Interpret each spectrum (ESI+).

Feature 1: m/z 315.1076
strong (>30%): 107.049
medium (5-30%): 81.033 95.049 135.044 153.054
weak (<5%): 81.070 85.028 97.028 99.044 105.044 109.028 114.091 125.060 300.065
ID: Likely formula C14H18O8 ([M+H]+, ion C14H19O8+). Observed at 9.6 min.
Peaks:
- m/z 153.054 C8H9O3+ (C6H10O5 lost)
- m/z 135.044 C8H7O2+ (C6H12O6 lost)
- m/z 109.028 C6H5O2+
- m/z 107.049 C7H7O+
- m/z 95.049 C6H7O+
- m/z 81.033 C5H5O+

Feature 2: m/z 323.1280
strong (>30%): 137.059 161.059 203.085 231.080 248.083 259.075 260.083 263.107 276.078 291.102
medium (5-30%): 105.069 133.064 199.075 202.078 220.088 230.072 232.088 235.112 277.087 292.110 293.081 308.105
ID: Composition C20H19O4+; not identified further. Observed at 10.0 min.
Peaks:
- m/z 293.081 C18H13O4+ (C2H6 lost)
- m/z 276.078 C18H12O3+•
- m/z 263.107 C18H15O2+ (C2H4O2 lost)
- m/z 260.083 C18H12O2+•
- m/z 259.075 C18H11O2+ (C2H8O2 lost)
- m/z 248.083 C17H12O2+•
- m/z 232.088 C17H12O+•
- m/z 231.080 C17H11O+ (C3H8O3 lost)
- m/z 220.088 C16H12O+•
- m/z 203.085 C16H11+ (C4H8O4 lost)
- m/z 199.075 C13H11O2+ (C7H8O2 lost)
- m/z 161.059 C10H9O2+ (C10H10O2 lost)
- m/z 137.059 C8H9O2+ (C12H10O2 lost)
- m/z 133.064 C9H9O+ (C11H10O3 lost)
- m/z 105.069 C8H9+

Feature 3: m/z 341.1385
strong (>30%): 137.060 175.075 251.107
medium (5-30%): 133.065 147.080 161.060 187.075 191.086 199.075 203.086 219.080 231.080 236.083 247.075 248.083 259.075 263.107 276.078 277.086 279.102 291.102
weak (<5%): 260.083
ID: Composition C20H21O5+; not identified further. Observed at 9.5 min.
Peaks:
- m/z 291.102 C19H15O3+ (CH6O2 lost)
- m/z 277.086 C18H13O3+ (C2H8O2 lost)
- m/z 263.107 C18H15O2+ (C2H6O3 lost)
- m/z 259.075 C18H11O2+ (C2H10O3 lost)
- m/z 251.107 C17H15O2+ (C3H6O3 lost)
- m/z 248.083 C17H12O2+•
- m/z 247.075 C17H11O2+ (C3H10O3 lost)
- m/z 231.080 C17H11O+ (C3H10O4 lost)
- m/z 219.080 C16H11O+ (C4H10O4 lost)
- m/z 203.086 C16H11+ (C4H10O5 lost)
- m/z 199.075 C13H11O2+ (C7H10O3 lost)
- m/z 191.086 C15H11+ (C5H10O5 lost)
- m/z 187.075 C12H11O2+ (C8H10O3 lost)
- m/z 175.075 C11H11O2+ (C9H10O3 lost)
- m/z 161.060 C10H9O2+ (C10H12O3 lost)
- m/z 147.080 C10H11O+ (C10H10O4 lost)
- m/z 137.060 C8H9O2+
- m/z 133.065 C9H9O+
Structure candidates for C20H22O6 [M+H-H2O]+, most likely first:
- Dehydrodiconiferyl alcohol, COc1cc(C2Oc3c(OC)cc(C=CCO)cc3C2CO)ccc1O 0.10
- COc1cc(C2Oc3cc(C=CCO)cc(OC)c3C2CO)ccc1O 0.03
- something else 0.87

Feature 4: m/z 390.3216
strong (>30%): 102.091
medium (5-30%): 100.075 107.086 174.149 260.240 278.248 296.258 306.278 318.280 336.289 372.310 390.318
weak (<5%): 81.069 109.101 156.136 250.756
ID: Likely formula C21H43NO5 ([M+H]+, ion C21H44NO5+). Observed at 10.0 min.
Peaks:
- m/z 390.318 precursor
- m/z 372.310 C21H42NO4+ (H2O lost)
- m/z 336.289 C21H38NO2+ (3 H2O lost)
- m/z 306.278 C20H36NO+ (CH8O4 lost)
- m/z 296.258 C18H34NO2+ (C3H10O3 lost)
- m/z 278.248 C18H32NO+ (C3H12O4 lost)
- m/z 174.149 C9H20NO2+
- m/z 109.101 C8H13+
- m/z 107.086 C8H11+
- m/z 102.091 C5H12NO+
- m/z 100.075 C5H10NO+
- m/z 81.069 C6H9+

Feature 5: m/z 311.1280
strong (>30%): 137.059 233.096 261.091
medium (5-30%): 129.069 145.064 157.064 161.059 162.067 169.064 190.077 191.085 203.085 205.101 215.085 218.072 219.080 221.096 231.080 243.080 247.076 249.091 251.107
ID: Composition C19H19O4+; not identified further. Observed at 9.6 min.
Peaks:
- m/z 261.091 C18H13O2+ (CH6O2 lost)
- m/z 251.107 C17H15O2+ (C2H4O2 lost)
- m/z 249.091 C17H13O2+ (C2H6O2 lost)
- m/z 247.076 C17H11O2+ (C2H8O2 lost)
- m/z 243.080 C18H11O+ (CH8O3 lost)
- m/z 233.096 C17H13O+ (C2H6O3 lost)
- m/z 231.080 C17H11O+ (C2H8O3 lost)
- m/z 221.096 C16H13O+ (C3H6O3 lost)
- m/z 219.080 C16H11O+ (C3H8O3 lost)
- m/z 218.072 C16H10O+•
- m/z 215.085 C17H11+ (C2H8O4 lost)
- m/z 205.101 C16H13+ (C3H6O4 lost)
- m/z 203.085 C16H11+ (C3H8O4 lost)
- m/z 191.085 C15H11+ (C4H8O4 lost)
- m/z 190.077 C15H10+•
- m/z 169.064 C12H9O+ (C7H10O3 lost)
- m/z 162.067 C10H10O2+•
- m/z 161.059 C10H9O2+ (C9H10O2 lost)
- m/z 157.064 C11H9O+ (C8H10O3 lost)
- m/z 145.064 C10H9O+ (C9H10O3 lost)
- m/z 137.059 C8H9O2+ (C11H10O2 lost)
- m/z 129.069 C10H9+ (C9H10O4 lost)

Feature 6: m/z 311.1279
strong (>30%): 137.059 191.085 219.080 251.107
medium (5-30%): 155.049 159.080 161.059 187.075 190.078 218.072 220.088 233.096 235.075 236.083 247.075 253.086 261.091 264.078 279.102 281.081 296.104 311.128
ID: Composition C19H19O4+; not identified further. Observed at 9.7 min.
Peaks:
- m/z 311.128 precursor
- m/z 296.104 C18H16O4+•
- m/z 279.102 C18H15O3+ (CH4O lost)
- m/z 264.078 C17H12O3+•
- m/z 261.091 C18H13O2+ (CH6O2 lost)
- m/z 253.086 C16H13O3+ (C3H6O lost)
- m/z 251.107 C17H15O2+ (C2H4O2 lost)
- m/z 247.075 C17H11O2+ (C2H8O2 lost)
- m/z 236.083 C16H12O2+•
- m/z 235.075 C16H11O2+ (C3H8O2 lost)
- m/z 233.096 C17H13O+ (C2H6O3 lost)
- m/z 219.080 C16H11O+ (C3H8O3 lost)
- m/z 218.072 C16H10O+•
- m/z 191.085 C15H11+ (C4H8O4 lost)
- m/z 187.075 C12H11O2+ (C7H8O2 lost)
- m/z 161.059 C10H9O2+ (C9H10O2 lost)
- m/z 159.080 C11H11O+ (C8H8O3 lost)
- m/z 155.049 C11H7O+ (C8H12O3 lost)
- m/z 137.059 C8H9O2+ (C11H10O2 lost)

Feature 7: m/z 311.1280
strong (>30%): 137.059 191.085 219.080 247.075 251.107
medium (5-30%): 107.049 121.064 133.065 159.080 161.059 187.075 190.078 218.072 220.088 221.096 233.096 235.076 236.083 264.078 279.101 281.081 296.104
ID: Composition C19H19O4+; not identified further. Observed at 9.9 min.
Peaks:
- m/z 281.081 C17H13O4+ (C2H6 lost)
- m/z 279.101 C18H15O3+ (CH4O lost)
- m/z 251.107 C17H15O2+ (C2H4O2 lost)
- m/z 247.075 C17H11O2+ (C2H8O2 lost)
- m/z 236.083 C16H12O2+•
- m/z 233.096 C17H13O+ (C2H6O3 lost)
- m/z 221.096 C16H13O+ (C3H6O3 lost)
- m/z 219.080 C16H11O+ (C3H8O3 lost)
- m/z 218.072 C16H10O+•
- m/z 191.085 C15H11+ (C4H8O4 lost)
- m/z 187.075 C12H11O2+ (C7H8O2 lost)
- m/z 161.059 C10H9O2+ (C9H10O2 lost)
- m/z 159.080 C11H11O+ (C8H8O3 lost)
- m/z 137.059 C8H9O2+ (C11H10O2 lost)
- m/z 133.065 C9H9O+ (C10H10O3 lost)
- m/z 121.064 C8H9O+ (C11H10O3 lost)
- m/z 107.049 C7H7O+

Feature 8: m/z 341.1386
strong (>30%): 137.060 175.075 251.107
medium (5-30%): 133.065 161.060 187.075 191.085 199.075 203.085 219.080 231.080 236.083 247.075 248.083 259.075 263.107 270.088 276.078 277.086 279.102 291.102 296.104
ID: Composition C20H21O5+; not identified further. Observed at 9.7 min.
Peaks:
- m/z 291.102 C19H15O3+ (CH6O2 lost)
- m/z 279.102 C18H15O3+ (C2H6O2 lost)
- m/z 277.086 C18H13O3+ (C2H8O2 lost)
- m/z 263.107 C18H15O2+ (C2H6O3 lost)
- m/z 259.075 C18H11O2+ (C2H10O3 lost)
- m/z 251.107 C17H15O2+ (C3H6O3 lost)
- m/z 248.083 C17H12O2+•
- m/z 247.075 C17H11O2+ (C3H10O3 lost)
- m/z 231.080 C17H11O+ (C3H10O4 lost)
- m/z 219.080 C16H11O+ (C4H10O4 lost)
- m/z 203.085 C16H11+ (C4H10O5 lost)
- m/z 199.075 C13H11O2+ (C7H10O3 lost)
- m/z 191.085 C15H11+ (C5H10O5 lost)
- m/z 187.075 C12H11O2+ (C8H10O3 lost)
- m/z 175.075 C11H11O2+ (C9H10O3 lost)
- m/z 161.060 C10H9O2+ (C10H12O3 lost)
- m/z 137.060 C8H9O2+
- m/z 133.065 C9H9O+
Structure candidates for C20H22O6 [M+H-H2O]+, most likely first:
- Dehydrodiconiferyl alcohol, COc1cc(C2Oc3c(OC)cc(C=CCO)cc3C2CO)ccc1O 0.10
- COc1cc(C2Oc3cc(C=CCO)cc(OC)c3C2CO)ccc1O 0.03
- something else 0.87

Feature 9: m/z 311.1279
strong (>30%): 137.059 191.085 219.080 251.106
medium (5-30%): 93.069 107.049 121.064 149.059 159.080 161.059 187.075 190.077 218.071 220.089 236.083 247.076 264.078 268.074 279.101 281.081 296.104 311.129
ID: Composition C19H19O4+; not identified further. Observed at 9.6 min.
Peaks:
- m/z 311.129 precursor
- m/z 296.104 C18H16O4+•
- m/z 281.081 C17H13O4+ (C2H6 lost)
- m/z 279.101 C18H15O3+ (CH4O lost)
- m/z 264.078 C17H12O3+•
- m/z 251.106 C17H15O2+ (C2H4O2 lost)
- m/z 247.076 C17H11O2+ (C2H8O2 lost)
- m/z 236.083 C16H12O2+•
- m/z 219.080 C16H11O+ (C3H8O3 lost)
- m/z 191.085 C15H11+ (C4H8O4 lost)
- m/z 187.075 C12H11O2+ (C7H8O2 lost)
- m/z 161.059 C10H9O2+ (C9H10O2 lost)
- m/z 159.080 C11H11O+ (C8H8O3 lost)
- m/z 149.059 C9H9O2+ (C10H10O2 lost)
- m/z 137.059 C8H9O2+ (C11H10O2 lost)
- m/z 121.064 C8H9O+ (C11H10O3 lost)
- m/z 107.049 C7H7O+
- m/z 93.069 C7H9+

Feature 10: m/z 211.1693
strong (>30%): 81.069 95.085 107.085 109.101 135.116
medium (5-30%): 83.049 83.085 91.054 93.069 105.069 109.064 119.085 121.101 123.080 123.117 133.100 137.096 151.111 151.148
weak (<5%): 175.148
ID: Likely formula C13H22O2 ([M+H]+, ion C13H23O2+). Observed at 9.8 min.
Peaks:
- m/z 151.148 C11H19+ (C2H4O2 lost)
- m/z 151.111 C10H15O+ (C3H8O lost)
- m/z 137.096 C9H13O+ (C4H10O lost)
- m/z 135.116 C10H15+ (C3H8O2 lost)
- m/z 133.100 C10H13+ (C3H10O2 lost)
- m/z 123.117 C9H15+ (C4H8O2 lost)
- m/z 123.080 C8H11O+ (C5H12O lost)
- m/z 121.101 C9H13+ (C4H10O2 lost)
- m/z 109.101 C8H13+ (C5H10O2 lost)
- m/z 109.064 C7H9O+ (C6H14O lost)
- m/z 107.085 C8H11+ (C5H12O2 lost)
- m/z 105.069 C8H9+ (C5H14O2 lost)
- m/z 95.085 C7H11+ (C6H12O2 lost)
- m/z 93.069 C7H9+ (C6H14O2 lost)
- m/z 91.054 C7H7+ (C6H16O2 lost)
- m/z 83.085 C6H11+ (C7H12O2 lost)
- m/z 83.049 C5H7O+ (C8H16O lost)
- m/z 81.069 C6H9+ (C7H14O2 lost)

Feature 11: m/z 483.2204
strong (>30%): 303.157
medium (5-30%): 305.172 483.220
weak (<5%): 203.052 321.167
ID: Likely formula C22H36O10 ([M+Na]+, ion C22H36NaO10+). Observed at 9.8 min.
Peaks:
- m/z 483.220 precursor
- m/z 305.172 C16H26NaO4+ (C6H10O6 lost)
- m/z 303.157 C16H24NaO4+ (C6H12O6 lost)
- m/z 203.052 C6H12NaO6+

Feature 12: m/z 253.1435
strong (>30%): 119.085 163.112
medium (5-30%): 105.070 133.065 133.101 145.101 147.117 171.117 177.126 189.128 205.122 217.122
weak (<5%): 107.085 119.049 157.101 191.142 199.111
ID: Likely formula C14H20O4 ([M+H]+, ion C14H21O4+). Observed at 9.7 min.
Peaks:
- m/z 217.122 C14H17O2+ (2 H2O lost)
- m/z 205.122 C13H17O2+ (CH4O2 lost)
- m/z 189.128 C13H17O+ (CH2O2 + H2O lost)
- m/z 177.126 C12H17O+ (C2H4O3 lost)
- m/z 171.117 C13H15+ (CH6O4 lost)
- m/z 163.112 C11H15O+ (C3H6O3 lost)
- m/z 157.101 C12H13+ (C2H8O4 lost)
- m/z 147.117 C11H15+ (C3H6O4 lost)
- m/z 145.101 C11H13+ (C3H8O4 lost)
- m/z 133.101 C10H13+ (C4H8O4 lost)
- m/z 133.065 C9H9O+ (C5H12O3 lost)
- m/z 119.085 C9H11+ (C5H10O4 lost)
- m/z 105.070 C8H9+ (C6H12O4 lost)

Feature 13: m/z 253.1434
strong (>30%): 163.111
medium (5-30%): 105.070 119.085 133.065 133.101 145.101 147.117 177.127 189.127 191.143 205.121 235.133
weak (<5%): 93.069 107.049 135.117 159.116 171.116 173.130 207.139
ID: Composition C14H21O4+; not identified further. Observed at 9.6 min.
Peaks:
- m/z 191.143 C13H19O+ (CH2O3 lost)
- m/z 189.127 C13H17O+ (CH2O2 + H2O lost)
- m/z 177.127 C12H17O+ (C2H4O3 lost)
- m/z 163.111 C11H15O+ (C3H6O3 lost)
- m/z 147.117 C11H15+ (C3H6O4 lost)
- m/z 145.101 C11H13+ (C3H8O4 lost)
- m/z 135.117 C10H15+ (C4H6O4 lost)
- m/z 133.101 C10H13+ (C4H8O4 lost)
- m/z 133.065 C9H9O+ (C5H12O3 lost)
- m/z 119.085 C9H11+ (C5H10O4 lost)
- m/z 107.049 C7H7O+ (C7H14O3 lost)
- m/z 105.070 C8H9+ (C6H12O4 lost)
- m/z 93.069 C7H9+ (C7H12O4 lost)

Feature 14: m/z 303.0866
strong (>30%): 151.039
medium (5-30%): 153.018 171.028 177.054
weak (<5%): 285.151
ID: Composition C16H15O6+; not identified further. Observed at 10.0 min.
Peaks:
- m/z 177.054 C10H9O3+ (C6H6O3 lost)
- m/z 171.028 C7H7O5+ (C9H8O lost)
- m/z 153.018 C7H5O4+ (C9H10O2 lost)
- m/z 151.039 C8H7O3+ (C8H8O3 lost)

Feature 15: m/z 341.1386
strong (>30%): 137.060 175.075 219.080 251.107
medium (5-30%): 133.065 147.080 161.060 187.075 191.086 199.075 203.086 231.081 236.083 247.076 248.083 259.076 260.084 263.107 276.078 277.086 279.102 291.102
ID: Composition C20H21O5+; not identified further. Observed at 9.9 min.
Peaks:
- m/z 291.102 C19H15O3+ (CH6O2 lost)
- m/z 251.107 C17H15O2+ (C3H6O3 lost)
- m/z 231.081 C17H11O+ (C3H10O4 lost)
- m/z 219.080 C16H11O+ (C4H10O4 lost)
- m/z 203.086 C16H11+ (C4H10O5 lost)
- m/z 199.075 C13H11O2+ (C7H10O3 lost)
- m/z 191.086 C15H11+ (C5H10O5 lost)
- m/z 187.075 C12H11O2+ (C8H10O3 lost)
- m/z 175.075 C11H11O2+ (C9H10O3 lost)
- m/z 161.060 C10H9O2+ (C10H12O3 lost)
- m/z 147.080 C10H11O+ (C10H10O4 lost)
- m/z 137.060 C8H9O2+
- m/z 133.065 C9H9O+
Structure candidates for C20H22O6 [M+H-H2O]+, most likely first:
- Dehydrodiconiferyl alcohol, COc1cc(C2Oc3c(OC)cc(C=CCO)cc3C2CO)ccc1O 0.10
- COc1cc(C2Oc3cc(C=CCO)cc(OC)c3C2CO)ccc1O 0.03
- something else 0.87

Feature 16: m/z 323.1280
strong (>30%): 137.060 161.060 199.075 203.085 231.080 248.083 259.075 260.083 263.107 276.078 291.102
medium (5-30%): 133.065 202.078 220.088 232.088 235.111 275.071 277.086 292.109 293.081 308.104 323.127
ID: Composition C20H19O4+; not identified further. Observed at 9.5 min.
Peaks:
- m/z 323.127 precursor
- m/z 293.081 C18H13O4+ (C2H6 lost)
- m/z 292.109 C19H16O3+•
- m/z 291.102 C19H15O3+ (CH4O lost)
- m/z 277.086 C18H13O3+ (C2H6O lost)
- m/z 276.078 C18H12O3+•
- m/z 263.107 C18H15O2+ (C2H4O2 lost)
- m/z 260.083 C18H12O2+•
- m/z 259.075 C18H11O2+ (C2H8O2 lost)
- m/z 248.083 C17H12O2+•
- m/z 235.111 C17H15O+ (C3H4O3 lost)
- m/z 232.088 C17H12O+•
- m/z 231.080 C17H11O+ (C3H8O3 lost)
- m/z 220.088 C16H12O+•
- m/z 203.085 C16H11+ (C4H8O4 lost)
- m/z 199.075 C13H11O2+ (C7H8O2 lost)
- m/z 161.060 C10H9O2+ (C10H10O2 lost)
- m/z 137.060 C8H9O2+ (C12H10O2 lost)
- m/z 133.065 C9H9O+ (C11H10O3 lost)

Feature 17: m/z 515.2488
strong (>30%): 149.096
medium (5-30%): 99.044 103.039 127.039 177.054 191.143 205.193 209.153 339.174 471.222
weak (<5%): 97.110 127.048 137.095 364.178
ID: Composition C25H39O11+; not identified further. Observed at 9.7 min.
Peaks:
- m/z 471.222 C23H35O10+ (C2H4O lost)
- m/z 209.153 C13H21O2+
- m/z 191.143 C13H19O+
- m/z 177.054 C10H9O3+
- m/z 149.096 C10H13O+
- m/z 137.095 C9H13O+
- m/z 127.039 C6H7O3+
- m/z 103.039 C4H7O3+
- m/z 99.044 C5H7O2+

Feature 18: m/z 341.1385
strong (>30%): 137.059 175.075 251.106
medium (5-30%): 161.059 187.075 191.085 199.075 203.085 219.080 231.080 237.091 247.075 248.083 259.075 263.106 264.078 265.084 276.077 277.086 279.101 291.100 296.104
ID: Composition C20H21O5+; not identified further. Observed at 9.6 min.
Peaks:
- m/z 296.104 C18H16O4+•
- m/z 291.100 C19H15O3+ (CH6O2 lost)
- m/z 279.101 C18H15O3+ (C2H6O2 lost)
- m/z 277.086 C18H13O3+ (C2H8O2 lost)
- m/z 265.084 C17H13O3+ (C3H8O2 lost)
- m/z 263.106 C18H15O2+ (C2H6O3 lost)
- m/z 259.075 C18H11O2+ (C2H10O3 lost)
- m/z 251.106 C17H15O2+ (C3H6O3 lost)
- m/z 248.083 C17H12O2+•
- m/z 247.075 C17H11O2+ (C3H10O3 lost)
- m/z 237.091 C16H13O2+ (C4H8O3 lost)
- m/z 231.080 C17H11O+ (C3H10O4 lost)
- m/z 219.080 C16H11O+ (C4H10O4 lost)
- m/z 203.085 C16H11+ (C4H10O5 lost)
- m/z 199.075 C13H11O2+ (C7H10O3 lost)
- m/z 191.085 C15H11+ (C5H10O5 lost)
- m/z 187.075 C12H11O2+ (C8H10O3 lost)
- m/z 175.075 C11H11O2+ (C9H10O3 lost)
- m/z 161.059 C10H9O2+ (C10H12O3 lost)
- m/z 137.059 C8H9O2+

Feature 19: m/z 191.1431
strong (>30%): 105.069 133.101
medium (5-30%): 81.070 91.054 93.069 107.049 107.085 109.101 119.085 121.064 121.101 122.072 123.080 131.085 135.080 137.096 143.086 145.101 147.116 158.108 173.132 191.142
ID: Composition C13H19O+; not identified further. Possibly formed in the source. Observed at 9.5 min.
Peaks:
- m/z 191.142 precursor
- m/z 173.132 C13H17+ (H2O lost)
- m/z 147.116 C11H15+ (C2H4O lost)
- m/z 145.101 C11H13+ (C2H6O lost)
- m/z 143.086 C11H11+ (C2H8O lost)
- m/z 137.096 C9H13O+ (C4H6 lost)
- m/z 135.080 C9H11O+ (C4H8 lost)
- m/z 133.101 C10H13+ (C3H6O lost)
- m/z 131.085 C10H11+ (C3H8O lost)
- m/z 123.080 C8H11O+ (C5H8 lost)
- m/z 121.101 C9H13+ (C4H6O lost)
- m/z 121.064 C8H9O+ (C5H10 lost)
- m/z 119.085 C9H11+ (C4H8O lost)
- m/z 109.101 C8H13+ (C5H6O lost)
- m/z 107.085 C8H11+ (C5H8O lost)
- m/z 107.049 C7H7O+ (C6H12 lost)
- m/z 105.069 C8H9+ (C5H10O lost)
- m/z 93.069 C7H9+ (C6H10O lost)
- m/z 91.054 C7H7+ (C6H12O lost)
- m/z 81.070 C6H9+ (C7H10O lost)

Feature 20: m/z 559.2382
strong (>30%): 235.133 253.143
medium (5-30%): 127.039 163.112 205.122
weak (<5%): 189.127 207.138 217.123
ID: Composition C26H39O13+; not identified further. Observed at 9.9 min.
Peaks:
- m/z 253.143 C14H21O4+
- m/z 235.133 C14H19O3+
- m/z 205.122 C13H17O2+
- m/z 163.112 C11H15O+
- m/z 127.039 C6H7O3+

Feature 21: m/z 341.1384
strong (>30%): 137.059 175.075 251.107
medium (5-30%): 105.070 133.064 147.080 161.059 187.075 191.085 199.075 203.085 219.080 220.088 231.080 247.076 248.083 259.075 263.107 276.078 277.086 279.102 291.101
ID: Composition C20H21O5+; not identified further. Observed at 9.9 min.
Peaks:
- m/z 291.101 C19H15O3+ (CH6O2 lost)
- m/z 279.102 C18H15O3+ (C2H6O2 lost)
- m/z 259.075 C18H11O2+ (C2H10O3 lost)
- m/z 251.107 C17H15O2+ (C3H6O3 lost)
- m/z 247.076 C17H11O2+ (C3H10O3 lost)
- m/z 231.080 C17H11O+ (C3H10O4 lost)
- m/z 219.080 C16H11O+ (C4H10O4 lost)
- m/z 203.085 C16H11+ (C4H10O5 lost)
- m/z 199.075 C13H11O2+ (C7H10O3 lost)
- m/z 191.085 C15H11+ (C5H10O5 lost)
- m/z 187.075 C12H11O2+ (C8H10O3 lost)
- m/z 175.075 C11H11O2+ (C9H10O3 lost)
- m/z 161.059 C10H9O2+ (C10H12O3 lost)
- m/z 147.080 C10H11O+ (C10H10O4 lost)
- m/z 137.059 C8H9O2+
- m/z 133.064 C9H9O+
- m/z 105.070 C8H9+
Structure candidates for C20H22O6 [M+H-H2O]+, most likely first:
- Dehydrodiconiferyl alcohol, COc1cc(C2Oc3c(OC)cc(C=CCO)cc3C2CO)ccc1O 0.10
- COc1cc(C2Oc3cc(C=CCO)cc(OC)c3C2CO)ccc1O 0.03
- something else 0.87

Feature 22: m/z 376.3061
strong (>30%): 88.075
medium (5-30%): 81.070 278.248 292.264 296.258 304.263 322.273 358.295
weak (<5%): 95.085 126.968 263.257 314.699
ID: Likely formula C20H41NO5 ([M+H]+, ion C20H42NO5+). Observed at 9.9 min.
Peaks:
- m/z 358.295 C20H40NO4+ (H2O lost)
- m/z 322.273 C20H36NO2+ (3 H2O lost)
- m/z 304.263 C20H34NO+ (H8O4 lost)
- m/z 296.258 C18H34NO2+ (C2H8O3 lost)
- m/z 278.248 C18H32NO+ (C2H10O4 lost)
- m/z 95.085 C7H11+
- m/z 88.075 C4H10NO+
- m/z 81.070 C6H9+

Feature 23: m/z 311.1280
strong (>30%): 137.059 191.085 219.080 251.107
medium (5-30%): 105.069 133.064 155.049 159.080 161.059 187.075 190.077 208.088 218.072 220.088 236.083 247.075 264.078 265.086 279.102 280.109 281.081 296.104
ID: Composition C19H19O4+; not identified further. Observed at 9.9 min.
Peaks:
- m/z 281.081 C17H13O4+ (C2H6 lost)
- m/z 279.102 C18H15O3+ (CH4O lost)
- m/z 265.086 C17H13O3+ (C2H6O lost)
- m/z 264.078 C17H12O3+•
- m/z 251.107 C17H15O2+ (C2H4O2 lost)
- m/z 247.075 C17H11O2+ (C2H8O2 lost)
- m/z 236.083 C16H12O2+•
- m/z 219.080 C16H11O+ (C3H8O3 lost)
- m/z 218.072 C16H10O+•
- m/z 191.085 C15H11+ (C4H8O4 lost)
- m/z 187.075 C12H11O2+ (C7H8O2 lost)
- m/z 161.059 C10H9O2+ (C9H10O2 lost)
- m/z 159.080 C11H11O+ (C8H8O3 lost)
- m/z 155.049 C11H7O+ (C8H12O3 lost)
- m/z 137.059 C8H9O2+ (C11H10O2 lost)
- m/z 133.064 C9H9O+ (C10H10O3 lost)
- m/z 105.069 C8H9+

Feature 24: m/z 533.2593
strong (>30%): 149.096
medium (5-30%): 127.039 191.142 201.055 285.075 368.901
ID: Composition C25H41O12+; not identified further. Observed at 9.8 min.
Peaks:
- m/z 285.075 C16H13O5+
- m/z 201.055 C12H9O3+
- m/z 191.142 C13H19O+
- m/z 149.096 C10H13O+
- m/z 127.039 C6H7O3+

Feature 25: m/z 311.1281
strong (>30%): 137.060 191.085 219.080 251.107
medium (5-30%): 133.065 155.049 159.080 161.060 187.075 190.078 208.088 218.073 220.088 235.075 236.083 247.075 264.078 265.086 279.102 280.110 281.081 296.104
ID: Composition C19H19O4+; not identified further. Observed at 9.5 min.
Peaks:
- m/z 296.104 C18H16O4+•
- m/z 281.081 C17H13O4+ (C2H6 lost)
- m/z 279.102 C18H15O3+ (CH4O lost)
- m/z 265.086 C17H13O3+ (C2H6O lost)
- m/z 264.078 C17H12O3+•
- m/z 251.107 C17H15O2+ (C2H4O2 lost)
- m/z 247.075 C17H11O2+ (C2H8O2 lost)
- m/z 236.083 C16H12O2+•
- m/z 235.075 C16H11O2+ (C3H8O2 lost)
- m/z 220.088 C16H12O+•
- m/z 219.080 C16H11O+ (C3H8O3 lost)
- m/z 218.073 C16H10O+•
- m/z 191.085 C15H11+ (C4H8O4 lost)
- m/z 187.075 C12H11O2+ (C7H8O2 lost)
- m/z 161.060 C10H9O2+ (C9H10O2 lost)
- m/z 159.080 C11H11O+ (C8H8O3 lost)
- m/z 155.049 C11H7O+ (C8H12O3 lost)
- m/z 137.060 C8H9O2+ (C11H10O2 lost)
- m/z 133.065 C9H9O+ (C10H10O3 lost)

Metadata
Species: Sorghum bicolor
Mass spectrometer: Orbitrap Fusion
Strain: accession PI29
Method: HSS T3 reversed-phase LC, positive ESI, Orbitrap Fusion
Material: root
Dataset: Sorghum Root Metabolomics
